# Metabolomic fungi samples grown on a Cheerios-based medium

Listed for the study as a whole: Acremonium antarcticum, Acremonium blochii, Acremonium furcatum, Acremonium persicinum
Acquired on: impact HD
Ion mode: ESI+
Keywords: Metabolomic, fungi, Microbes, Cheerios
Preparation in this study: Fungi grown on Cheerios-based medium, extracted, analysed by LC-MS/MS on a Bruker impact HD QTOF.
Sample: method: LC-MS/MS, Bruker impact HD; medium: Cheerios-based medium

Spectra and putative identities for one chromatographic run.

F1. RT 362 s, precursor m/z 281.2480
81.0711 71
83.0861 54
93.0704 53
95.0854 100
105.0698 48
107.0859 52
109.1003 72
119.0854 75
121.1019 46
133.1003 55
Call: Composition C18H33O2+; not identified further. Likely class: Fatty Acyls. Estimated probability 1.00.
Peaks:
  83.0861 = C6H11+
  93.0704 = C7H9+
  95.0854 = C7H11+
  105.0698 = C8H9+
  107.0859 = C8H11+
  109.1003 = C8H13+
  119.0854 = C9H11+
  121.1019 = C9H13+
  133.1003 = C10H13+

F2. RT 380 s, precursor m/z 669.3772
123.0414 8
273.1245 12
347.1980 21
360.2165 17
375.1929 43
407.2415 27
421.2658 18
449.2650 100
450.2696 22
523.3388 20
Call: Not annotated.

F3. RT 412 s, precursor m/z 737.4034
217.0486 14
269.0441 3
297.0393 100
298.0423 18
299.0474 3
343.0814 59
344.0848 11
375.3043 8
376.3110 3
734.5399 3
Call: No annotation.

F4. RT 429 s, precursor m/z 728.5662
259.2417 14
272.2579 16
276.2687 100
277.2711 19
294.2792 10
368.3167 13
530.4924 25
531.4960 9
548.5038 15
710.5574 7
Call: Lipid HexCer 35:2;O3 (C41H77NO9, [M+H]+); chains and positions are not fixed. Estimated probability 0.96.
Peaks:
  259.2417 = C19H31+
  272.2579 = C16H34NO2+
  276.2687 = C19H34N+
  294.2792 = C19H36NO+
  368.3167 = C22H42NO3+
  530.4924 = C35H64NO2+
  548.5038 = C35H66NO3+
  710.5574 = C41H76NO8+

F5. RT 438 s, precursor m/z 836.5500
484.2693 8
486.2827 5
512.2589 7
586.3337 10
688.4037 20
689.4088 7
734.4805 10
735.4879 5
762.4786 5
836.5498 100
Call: Unassigned.

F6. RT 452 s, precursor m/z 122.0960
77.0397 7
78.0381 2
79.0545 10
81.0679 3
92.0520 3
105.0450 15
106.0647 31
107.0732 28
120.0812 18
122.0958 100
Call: Composition C8H12N+; not identified further. Estimated probability 0.92.
Peaks:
  79.0545 = C6H7+
  106.0647 = C7H8N+
  107.0732 = C7H9N+•
  122.0958 = C8H12N+ (precursor)

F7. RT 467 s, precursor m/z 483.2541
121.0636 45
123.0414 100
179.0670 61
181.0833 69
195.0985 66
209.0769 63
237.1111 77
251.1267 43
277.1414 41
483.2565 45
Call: Unknown.

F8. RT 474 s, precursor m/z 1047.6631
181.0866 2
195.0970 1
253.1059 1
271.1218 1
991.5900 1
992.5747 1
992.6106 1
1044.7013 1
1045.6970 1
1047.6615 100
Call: Unassigned.

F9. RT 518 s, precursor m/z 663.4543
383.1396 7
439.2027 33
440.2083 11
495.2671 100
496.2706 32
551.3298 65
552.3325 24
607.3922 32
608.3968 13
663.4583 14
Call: C42H63O4P, seen as [M+H]+. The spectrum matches Tris(2,4-di-tert-butylphenyl)phosphate, CC(C)(C)c1ccc(OP(=O)(Oc2ccc(C(C)(C)C)cc2C(C)(C)C)Oc2ccc(C(C)(C)C)cc2C(C)(C)C)c(C(C)(C)C)c1 (MSI level 2).
Peaks:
  383.1396 = C22H24O4P+
  439.2027 = C26H32O4P+
  495.2671 = C30H40O4P+
  551.3298 = C34H48O4P+
  607.3922 = C38H56O4P+

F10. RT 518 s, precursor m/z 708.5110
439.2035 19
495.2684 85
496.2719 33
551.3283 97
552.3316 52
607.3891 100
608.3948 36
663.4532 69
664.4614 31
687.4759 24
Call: Unassigned.

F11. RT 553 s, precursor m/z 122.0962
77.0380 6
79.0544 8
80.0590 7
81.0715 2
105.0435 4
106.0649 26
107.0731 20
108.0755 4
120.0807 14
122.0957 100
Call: Likely formula C8H11N ([M+H]+, ion C8H12N+). Likely class: Pyridines and derivatives. Estimated probability 1.00.
Peaks:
  77.0380 = C6H5+
  79.0544 = C6H7+
  106.0649 = C7H8N+
  107.0731 = C7H9N+•
  122.0957 = C8H12N+ (precursor)
Structure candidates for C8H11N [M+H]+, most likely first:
  2,4,6-Trimethylpyridine, Cc1cc(C)nc(C)c1, p=0.38
  2,3,6-trimethylpyridine, Cc1ccc(C)c(C)n1, p=0.04
  none of these, p=0.58
